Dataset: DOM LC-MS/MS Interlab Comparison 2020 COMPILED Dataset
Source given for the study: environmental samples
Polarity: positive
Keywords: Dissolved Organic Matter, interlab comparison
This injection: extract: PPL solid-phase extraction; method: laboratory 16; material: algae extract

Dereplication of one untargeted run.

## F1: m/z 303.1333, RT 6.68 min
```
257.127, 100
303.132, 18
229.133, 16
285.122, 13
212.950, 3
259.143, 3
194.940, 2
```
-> Composition C16H19N2O4+; not identified further.
Assigned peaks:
- 303.132 C16H19N2O4+ precursor
- 285.122 C16H17N2O3+
- 257.127 C15H17N2O2+
- 229.133 C14H17N2O+

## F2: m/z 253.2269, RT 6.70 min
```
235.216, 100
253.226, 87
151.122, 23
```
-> C15H29N2O+; most likely C15H28N2O as [M+H]+. No structure assigned.
Assigned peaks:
- 253.226 C15H29N2O+ precursor
- 235.216 C15H27N2+
- 151.122 C9H15N2+

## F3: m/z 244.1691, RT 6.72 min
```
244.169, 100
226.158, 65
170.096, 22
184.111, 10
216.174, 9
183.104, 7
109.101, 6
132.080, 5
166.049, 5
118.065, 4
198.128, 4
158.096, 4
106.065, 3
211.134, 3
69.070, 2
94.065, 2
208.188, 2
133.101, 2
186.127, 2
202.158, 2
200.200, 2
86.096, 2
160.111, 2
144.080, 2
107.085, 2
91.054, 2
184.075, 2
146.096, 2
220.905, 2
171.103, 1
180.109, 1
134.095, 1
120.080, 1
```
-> C16H22NO+; most likely C16H21NO as [M+H]+. No structure assigned.
Chance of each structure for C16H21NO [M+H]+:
- 8% 3-anilino-1,7,7-trimethylbicyclo[2.2.1]heptan-2-one, CC12CCC(C(Nc3ccccc3)C1=O)C2(C)C
- 3% CC12CCC(C(c3ccccc3N)C1=O)C2(C)C (in silico)
- 89% not listed
Assigned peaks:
- 244.169 C16H22NO+ precursor
- 226.158 C16H20N+
- 216.174 C15H22N+
- 198.128 C14H16N+
- 184.111 C13H14N+
- 183.104 C13H13N+•
- 170.096 C12H12N+
- 158.096 C11H12N+
- 132.080 C9H10N+
- 118.065 C8H8N+
- 109.101 C8H13+
- 106.065 C7H8N+

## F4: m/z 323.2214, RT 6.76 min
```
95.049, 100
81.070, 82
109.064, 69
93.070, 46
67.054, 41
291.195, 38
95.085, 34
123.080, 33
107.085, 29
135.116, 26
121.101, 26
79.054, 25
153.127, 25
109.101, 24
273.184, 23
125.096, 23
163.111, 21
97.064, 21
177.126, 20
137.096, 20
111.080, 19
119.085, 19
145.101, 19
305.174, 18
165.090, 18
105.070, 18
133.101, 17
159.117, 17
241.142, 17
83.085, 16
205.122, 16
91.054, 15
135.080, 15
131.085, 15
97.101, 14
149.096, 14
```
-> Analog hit: FA 18:3;O2 | [M+H-H2O]+ | delta +30.0106 | +CH2O. Ion formula C19H31O4+. The formula is firmer than the structure.
Assigned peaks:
- 177.126 C12H17O+
- 165.090 C10H13O2+
- 163.111 C11H15O+
- 159.117 C12H15+
- 153.127 C10H17O+
- 149.096 C10H13O+
- 145.101 C11H13+
- 137.096 C9H13O+
- 135.116 C10H15+
- 135.080 C9H11O+
- 133.101 C10H13+
- 131.085 C10H11+
- 125.096 C8H13O+
- 123.080 C8H11O+
- 121.101 C9H13+
- 119.085 C9H11+
- 111.080 C7H11O+
- 109.101 C8H13+
- 109.064 C7H9O+
- 107.085 C8H11+
- 105.070 C8H9+
- 97.101 C7H13+
- 97.064 C6H9O+
- 95.085 C7H11+
- 95.049 C6H7O+
- 93.070 C7H9+
- 91.054 C7H7+
- 83.085 C6H11+
- 81.070 C6H9+
- 79.054 C6H7+
- 67.054 C5H7+

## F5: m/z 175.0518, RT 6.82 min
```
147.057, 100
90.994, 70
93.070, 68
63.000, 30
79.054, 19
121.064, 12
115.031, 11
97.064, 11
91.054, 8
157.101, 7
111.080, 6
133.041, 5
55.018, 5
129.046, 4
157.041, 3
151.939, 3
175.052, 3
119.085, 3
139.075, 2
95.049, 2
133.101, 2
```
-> Composition C8H12ClO2+; not identified further.
Assigned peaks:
- 175.052 C8H12ClO2+ precursor
- 147.057 C7H12ClO+
- 133.041 C6H10ClO+
- 121.064 C8H9O+
- 115.031 C6H8Cl+
- 111.080 C7H11O+
- 97.064 C6H9O+
- 93.070 C7H9+
- 91.054 C7H7+
- 90.994 C3H4ClO+
- 79.054 C6H7+
- 63.000 C2H4Cl+
- 55.018 C3H3O+

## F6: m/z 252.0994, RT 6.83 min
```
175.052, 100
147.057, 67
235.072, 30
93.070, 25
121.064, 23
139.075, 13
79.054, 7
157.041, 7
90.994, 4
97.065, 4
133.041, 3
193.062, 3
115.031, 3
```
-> C10H19ClNO4+; most likely C10H15ClO4 as [M+NH4]+. No structure assigned.
Assigned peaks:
- 235.072 C10H16ClO4+
- 175.052 C8H12ClO2+
- 157.041 C8H10ClO+
- 147.057 C7H12ClO+
- 139.075 C8H11O2+
- 121.064 C8H9O+
- 97.065 C6H9O+
- 93.070 C7H9+
- 90.994 C3H4ClO+
- 79.054 C6H7+

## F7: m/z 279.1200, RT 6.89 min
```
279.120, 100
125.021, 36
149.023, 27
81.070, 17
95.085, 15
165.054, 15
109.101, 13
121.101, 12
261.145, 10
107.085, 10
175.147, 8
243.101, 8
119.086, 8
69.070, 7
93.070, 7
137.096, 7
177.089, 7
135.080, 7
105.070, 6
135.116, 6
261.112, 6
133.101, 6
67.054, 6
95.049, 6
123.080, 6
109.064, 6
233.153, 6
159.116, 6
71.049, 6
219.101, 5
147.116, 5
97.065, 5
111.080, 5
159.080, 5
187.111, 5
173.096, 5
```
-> C13H20NaO5+; most likely C13H20O5 as [M+Na]+. No structure assigned.
Assigned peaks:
- 279.120 C13H20NaO5+ precursor
- 219.101 C13H15O3+
- 187.111 C13H15O+
- 177.089 C9H14NaO2+
- 173.096 C12H13O+
- 165.054 C9H9O3+
- 159.116 C12H15+
- 159.080 C11H11O+
- 149.023 C8H5O3+
- 147.116 C11H15+
- 137.096 C9H13O+
- 135.116 C10H15+
- 135.080 C9H11O+
- 133.101 C10H13+
- 125.021 C4H6NaO3+
- 123.080 C8H11O+
- 121.101 C9H13+
- 119.086 C9H11+
- 111.080 C7H11O+
- 109.101 C8H13+
- 109.064 C7H9O+
- 107.085 C8H11+
- 105.070 C8H9+
- 97.065 C6H9O+
- 95.085 C7H11+
- 95.049 C6H7O+
- 93.070 C7H9+
- 81.070 C6H9+
- 71.049 C4H7O+
- 69.070 C5H9+
- 67.054 C5H7+

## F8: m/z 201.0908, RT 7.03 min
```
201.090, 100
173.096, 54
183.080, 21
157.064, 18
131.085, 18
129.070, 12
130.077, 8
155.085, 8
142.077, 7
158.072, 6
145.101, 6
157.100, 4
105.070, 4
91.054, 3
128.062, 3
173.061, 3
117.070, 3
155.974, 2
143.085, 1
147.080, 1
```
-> Composition C13H13O2+; not identified further.
Assigned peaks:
- 201.090 C13H13O2+ precursor
- 183.080 C13H11O+
- 173.096 C12H13O+
- 158.072 C11H10O+•
- 157.100 C12H13+
- 157.064 C11H9O+
- 155.085 C12H11+
- 145.101 C11H13+
- 142.077 C11H10+•
- 131.085 C10H11+
- 130.077 C10H10+•
- 129.070 C10H9+
- 117.070 C9H9+
- 105.070 C8H9+
- 91.054 C7H7+

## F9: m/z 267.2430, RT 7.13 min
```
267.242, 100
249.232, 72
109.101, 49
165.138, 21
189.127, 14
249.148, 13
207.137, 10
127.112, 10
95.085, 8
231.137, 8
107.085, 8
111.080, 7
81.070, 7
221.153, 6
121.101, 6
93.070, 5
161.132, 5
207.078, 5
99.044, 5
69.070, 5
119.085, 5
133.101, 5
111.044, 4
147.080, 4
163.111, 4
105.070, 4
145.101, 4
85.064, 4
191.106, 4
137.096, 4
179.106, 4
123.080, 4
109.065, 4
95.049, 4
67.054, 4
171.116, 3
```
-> Composition C16H31N2O+; not identified further.
Assigned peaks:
- 267.242 C16H31N2O+ precursor
- 249.232 C16H29N2+
- 165.138 C10H17N2+
- 145.101 C11H13+
- 137.096 C9H13O+
- 133.101 C10H13+
- 127.112 C8H15O+
- 123.080 C8H11O+
- 121.101 C9H13+
- 119.085 C9H11+
- 111.080 C7H11O+
- 109.101 C8H13+
- 109.065 C7H9O+
- 107.085 C8H11+
- 105.070 C8H9+
- 95.085 C7H11+
- 95.049 C6H7O+
- 93.070 C7H9+
- 85.064 C5H9O+
- 81.070 C6H9+
- 69.070 C5H9+
- 67.054 C5H7+

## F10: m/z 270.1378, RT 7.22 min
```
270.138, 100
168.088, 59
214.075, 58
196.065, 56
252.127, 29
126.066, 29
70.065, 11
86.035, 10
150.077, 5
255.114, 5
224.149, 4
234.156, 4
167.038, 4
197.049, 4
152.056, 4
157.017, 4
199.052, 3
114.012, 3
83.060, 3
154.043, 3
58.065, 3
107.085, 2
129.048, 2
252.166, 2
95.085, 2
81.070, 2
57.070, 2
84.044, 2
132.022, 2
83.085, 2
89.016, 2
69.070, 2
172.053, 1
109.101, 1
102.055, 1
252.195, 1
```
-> C11H20N5OS+; most likely C11H19N5OS as [M+H]+. No structure assigned. Class: Triazines.
Chance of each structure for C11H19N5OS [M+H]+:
- 49% CS(=O)c1nc(NC2CC2)nc(NC(C)(C)C)n1
- 51% not listed
Assigned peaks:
- 270.138 C11H20N5OS+ precursor
- 252.127 C11H18N5S+
- 214.075 C7H12N5OS+
- 197.049 C7H9N4OS+
- 196.065 C7H10N5S+
- 168.088 C6H10N5O+
- 167.038 C6H7N4S+
- 157.017 C4H5N4OS+
- 154.043 C6H8N3S+
- 152.056 C5H6N5O+
- 150.077 C6H8N5+
- 126.066 C5H8N3O+
- 114.012 C3H4N3S+
- 83.060 C4H7N2+
- 70.065 C4H8N+
- 58.065 C3H8N+

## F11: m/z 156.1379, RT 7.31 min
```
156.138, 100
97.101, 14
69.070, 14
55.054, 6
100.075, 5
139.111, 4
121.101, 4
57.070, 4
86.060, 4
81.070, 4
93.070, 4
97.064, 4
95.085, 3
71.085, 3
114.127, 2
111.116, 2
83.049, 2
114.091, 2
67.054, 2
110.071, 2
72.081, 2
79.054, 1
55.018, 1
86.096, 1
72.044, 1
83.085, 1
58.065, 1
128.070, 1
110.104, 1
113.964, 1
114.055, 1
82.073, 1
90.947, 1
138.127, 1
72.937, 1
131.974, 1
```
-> Composition C9H18NO+; not identified further.
Assigned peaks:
- 156.138 C9H18NO+ precursor
- 139.111 C9H15O+
- 121.101 C9H13+
- 114.127 C7H16N+
- 114.091 C6H12NO+
- 111.116 C8H15+
- 100.075 C5H10NO+
- 97.101 C7H13+
- 97.064 C6H9O+
- 95.085 C7H11+
- 93.070 C7H9+
- 86.096 C5H12N+
- 86.060 C4H8NO+
- 83.085 C6H11+
- 83.049 C5H7O+
- 81.070 C6H9+
- 79.054 C6H7+
- 72.081 C4H10N+
- 72.044 C3H6NO+
- 71.085 C5H11+
- 69.070 C5H9+
- 67.054 C5H7+
- 58.065 C3H8N+
- 57.070 C4H9+
- 55.054 C4H7+
- 55.018 C3H3O+

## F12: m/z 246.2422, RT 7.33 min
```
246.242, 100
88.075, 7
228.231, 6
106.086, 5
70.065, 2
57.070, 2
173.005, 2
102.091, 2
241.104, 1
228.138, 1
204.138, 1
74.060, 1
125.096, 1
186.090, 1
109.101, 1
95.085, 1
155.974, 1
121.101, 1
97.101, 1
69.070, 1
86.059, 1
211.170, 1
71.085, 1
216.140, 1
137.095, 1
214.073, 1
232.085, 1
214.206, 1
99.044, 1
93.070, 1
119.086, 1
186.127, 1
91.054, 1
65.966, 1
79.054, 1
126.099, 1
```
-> Composition C14H32NO2+; not identified further.
Assigned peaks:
- 246.242 C14H32NO2+ precursor
- 228.231 C14H30NO+
- 125.096 C8H13O+
- 121.101 C9H13+
- 109.101 C8H13+
- 97.101 C7H13+
- 95.085 C7H11+
- 93.070 C7H9+
- 79.054 C6H7+
- 71.085 C5H11+
- 69.070 C5H9+
- 57.070 C4H9+
